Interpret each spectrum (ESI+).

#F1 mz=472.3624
69.0701[7%] "C5H9+"
71.0494[6%] "C4H7O+"
81.0700[24%] "C6H9+"
83.0857[12%] "C6H11+"
85.0647[6%] "C5H9O+"
93.0699[20%] "C7H9+"
95.0857[22%] "C7H11+"
105.0700[12%] "C8H9+"
107.0855[20%] "C8H11+"
109.1012[22%] "C8H13+"
119.0857[18%] "C9H11+"
121.1011[10%] "C9H13+"
124.0428[9%]
126.0911[9%]
129.0910[24%] "C7H13O2+"
131.0851[6%] "C10H11+"
133.1014[10%] "C10H13+"
145.1009[10%] "C11H13+"
147.1166[8%] "C11H15+"
157.1007[10%] "C12H13+"
159.1172[11%] "C12H15+"
166.0863[7%] "C9H12NO2+"
171.1169[7%] "C13H15+"
173.1330[7%] "C13H17+"
180.1022[40%] "C10H14NO2+"
185.1320[9%] "C14H17+"
253.1946[7%] "C19H25+"
287.1374[6%]
347.1596[9%]
365.2842[12%]
383.2946[100%] "C26H39O2+ (H11NO4 lost)"
384.2981[12%]
401.3046[66%] "C26H41O3+ (H9NO3 lost)"
402.3075[12%]
419.3168[22%] "C26H43O4+ (2 H2O + NH3 lost)"
455.2413[9%]
Assignment: Composition C26H50NO6+; not identified further. Eluted at 235 s.

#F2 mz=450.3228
55.0548[7%] "C4H7+"
70.0654[5%] "C4H8N+"
81.0700[8%] "C6H9+"
83.0858[6%] "C6H11+"
84.0809[7%] "C5H10N+"
93.0702[6%] "C7H9+"
95.0853[7%] "C7H11+"
105.0701[6%] "C8H9+"
107.0855[19%] "C8H11+"
109.1013[26%] "C8H13+"
119.0856[6%] "C9H11+"
121.1011[19%] "C9H13+"
123.1167[6%] "C9H15+"
126.0915[16%] "C7H12NO+"
133.1012[18%] "C10H13+"
135.1168[8%] "C10H15+"
145.1012[6%] "C11H13+"
147.1173[6%] "C11H15+"
149.0957[6%] "C10H13O+"
157.1012[7%] "C12H13+"
161.0957[5%] "C11H13O+"
171.1164[5%] "C13H15+"
180.1022[10%] "C10H14NO2+"
183.1165[6%] "C14H15+"
185.1321[6%] "C14H17+"
187.1483[5%] "C14H19+"
222.1497[6%] "C13H20NO2+"
251.1783[5%]
305.2216[5%]
307.3084[5%]
370.2481[5%]
406.3868[5%]
414.2997[19%] "C26H40NO3+ (2 H2O lost)"
415.3166[5%]
432.3105[27%] "C26H42NO4+ (H2O lost)"
450.3216[100%] "precursor"
Assignment: Composition C26H44NO5+; not identified further. Eluted at 234 s.

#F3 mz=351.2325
81.0701[6%] "C6H9+"
85.0649[4%] "C5H9O+"
95.0856[8%] "C7H11+"
105.0698[6%] "C8H9+"
107.0856[7%] "C8H11+"
109.1013[6%] "C8H13+"
119.0856[6%] "C9H11+"
121.1014[6%] "C9H13+"
130.0861[7%]
133.1014[5%] "C10H13+"
147.1168[7%] "C11H15+"
155.0854[10%] "C12H11+"
157.1014[88%] "C12H13+"
159.1169[4%]
171.1170[12%] "C13H15+"
181.1019[4%] "C14H13+"
181.1226[4%] "C11H17O2+"
183.1169[16%] "C14H15+"
195.1171[28%] "C15H15+"
197.1327[16%] "C15H17+"
209.1326[39%] "C16H17+"
211.1478[9%] "C16H19+"
220.0794[5%]
221.0830[12%]
221.1332[4%] "C17H17+"
222.0760[5%]
223.1483[16%] "C17H19+"
235.1490[6%] "C18H19+"
237.1640[12%] "C18H21+"
250.1716[8%]
251.1788[7%] "C19H23+"
297.2217[4%] "C21H29O+ (C3H2O lost)"
315.2050[5%]
333.2154[9%]
336.2090[4%]
351.2327[100%] "precursor"
Assignment: Composition C24H31O2+; not identified further. Eluted at 235 s.

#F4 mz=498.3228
72.0810[4%] "C4H10N+"
81.0700[6%] "C6H9+"
83.0859[4%] "C6H11+"
84.0811[5%] "C5H10N+"
90.0371[12%] "C3H8NS+"
93.0701[5%] "C7H9+"
95.0857[5%] "C7H11+"
98.0601[6%] "C5H8NO+"
107.0855[4%]
108.0478[100%] "C3H10NOS+"
109.1012[13%] "C8H13+"
119.0855[7%] "C9H11+"
121.1016[4%] "C9H13+"
126.0913[15%] "C7H12NO+"
133.1011[7%] "C10H13+"
135.1170[5%] "C10H15+"
149.0962[4%] "C10H13O+"
159.1172[5%] "C12H15+"
168.1019[4%]
180.1019[5%] "C10H14NO2+"
237.1645[4%]
267.1747[4%]
337.2533[13%] "C24H33O+"
380.2963[16%] "C26H38NO+"
391.2628[4%]
398.3055[59%] "C26H40NO2+"
409.2748[21%]
416.3181[22%] "C23H46NO3S+ (C4H2O2 lost)"
427.2843[11%]
434.3275[65%] "C26H44NO4+ (CH4OS lost)"
435.3282[7%]
444.2935[15%] "C27H42NO2S+ (3 H2O lost)"
445.2995[9%] "C24H45O5S+ (C3H3N lost)"
462.3047[42%] "C27H44NO3S+ (2 H2O lost)"
463.3062[7%]
480.3147[20%] "C27H46NO4S+ (H2O lost)"
Assignment: Likely formula C27H47NO5S ([M+H]+, ion C27H48NO5S+). Eluted at 239 s.
Ranked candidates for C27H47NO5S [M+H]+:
CC(CCC(=O)NCCS(C)=O)C1CCC2C3C(O)CC4CC(O)CCC4(C)C3CC(O)C12C, p=19%
CC(CCC(=O)NCCS(C)=O)C1CCC2C3C(O)C(O)C4CC(O)CCC4(C)C3CCC12C (in silico), p=11%
not listed, p=70%

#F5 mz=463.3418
55.0548[6%] "C4H7+"
81.0701[50%] "C6H9+"
83.0856[6%] "C6H11+"
95.0856[27%] "C7H11+"
99.0805[78%] "C6H11O+"
105.0701[7%] "C8H9+"
107.0852[22%] "C8H11+"
109.1013[43%] "C8H13+"
119.0857[7%] "C9H11+"
121.1010[15%] "C9H13+"
126.0913[7%]
133.1013[7%] "C10H13+"
135.1171[13%] "C10H15+"
147.1167[14%] "C11H15+"
149.1329[7%] "C11H17+"
157.1013[7%] "C12H13+"
159.1168[7%] "C12H15+"
175.1118[6%] "C12H15O+"
199.1483[7%] "C15H19+"
201.1272[6%] "C14H17O+"
203.1435[6%] "C14H19O+"
247.1687[12%] "C16H23O2+"
301.2165[7%] "C20H29O2+"
327.2332[15%]
329.2470[100%] "C22H33O2+"
330.2527[14%]
353.2481[30%]
371.2564[6%]
400.2848[13%]
409.3194[22%]
427.3243[88%]
428.2803[12%]
428.3271[12%]
445.2875[6%]
445.3368[7%]
446.2894[40%]
Assignment: Composition C28H47O5+; not identified further. Eluted at 235 s.

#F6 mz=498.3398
75.0265[16%]
81.0699[32%] "C6H9+"
83.0859[14%] "C6H11+"
86.0962[10%]
93.0698[32%] "C7H9+"
95.0856[33%] "C7H11+"
107.0855[18%] "C8H11+"
108.0477[68%]
109.1011[36%] "C8H13+"
119.0852[12%] "C9H11+"
121.1015[29%] "C9H13+"
126.0915[14%]
133.1014[12%] "C10H13+"
145.1014[15%] "C11H13+"
159.1171[18%] "C12H15+"
161.1324[10%] "C12H17+"
166.0865[50%] "C9H12NO2+"
169.1017[14%] "C13H13+"
180.1024[11%] "C10H14NO2+"
209.1330[13%] "C16H17+"
225.1638[13%] "C17H21+"
251.1790[13%] "C19H23+"
295.2097[11%]
313.1169[12%]
337.2531[13%] "C24H33O+"
355.2633[11%] "C24H35O2+"
380.2955[32%] "C26H38NO+"
399.2931[12%]
409.2740[70%] "C27H37O3+ (H11NO4 lost)"
416.3137[17%]
426.2822[13%]
427.2855[100%] "C27H39O4+ (H9NO3 lost)"
444.2957[19%] "C23H42NO7+ (C4H6 lost)"
445.2948[41%] "C27H41O5+ (2 H2O + NH3 lost)"
462.3047[16%]
480.3133[11%]
Assignment: Composition C27H48NO7+; not identified further. Eluted at 236 s.

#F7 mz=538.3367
79.0545[4%]
81.0700[4%] "C6H9+"
88.0393[34%] "C3H6NO2+"
93.0698[4%] "C7H9+"
95.0856[4%] "C7H11+"
105.0699[3%] "C8H9+"
107.0858[4%] "C8H11+"
109.1011[4%] "C8H13+"
118.0861[12%]
121.1013[6%] "C9H13+"
132.0663[3%]
133.1015[5%] "C10H13+"
135.1166[5%] "C10H15+"
147.1170[4%] "C11H15+"
148.0604[100%] "C5H10NO4+"
159.1165[4%] "C12H15+"
161.1315[4%]
171.1175[4%]
173.1327[4%] "C13H17+"
180.1021[4%]
199.1470[5%]
209.1323[3%] "C16H17+"
211.1487[3%] "C16H19+"
337.2525[7%]
355.2608[4%]
484.3052[27%] "C29H42NO5+ (3 H2O lost)"
502.3169[24%] "C29H44NO6+ (2 H2O lost)"
503.3169[4%]
520.3303[6%]
538.3342[5%] "precursor"
Assignment: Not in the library, but it fragments like Ser-aMCA (CC(CCC(=O)NC(CO)C(=O)O)C1CCC2C3C(O)C(O)C4CC(O)CCC4(C)C3CCC12C) offset by +42.0106 = +C2H2O. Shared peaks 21, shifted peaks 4. Formula C29H47NO8, [M+H]+. The scaffold is a hypothesis. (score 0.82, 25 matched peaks). Eluted at 239 s.

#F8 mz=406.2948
81.0712[2%]
93.0712[1%]
95.0868[3%]
105.0713[1%]
107.0870[2%]
121.1026[2%]
135.1170[2%] "C10H15+"
145.1014[2%] "C11H13+"
147.1170[2%] "C11H15+"
149.1326[2%] "C11H17+"
157.1013[3%] "C12H13+"
159.1168[2%] "C12H15+"
177.1278[1%] "C12H17O+"
211.1483[1%]
335.2368[2%]
341.2481[1%]
353.2480[6%]
370.2757[5%]
371.2555[1%]
388.2853[44%] "C24H38NO3+ (H2O lost)"
389.2898[5%]
406.2956[100%] "precursor"
Assignment: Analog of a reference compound (COC(=O)CCC(C)C1CCC2C3CC(=O)C4CC(O)CCC4(C)C3CCC12C); mass difference +0.9952, +N -CH. (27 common, 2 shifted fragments) That gives C24H39NO4 ([M+H]+). The scaffold is a hypothesis. Eluted at 231 s.

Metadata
Organism or sample type: Rattus norvegicus
MS platform: maXis
Sample: material: feces; method: C18 reverse-phase LC-MS/MS, positive polarity
Dataset: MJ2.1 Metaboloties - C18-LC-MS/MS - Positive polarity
Tags: MJ2.1 metabolites
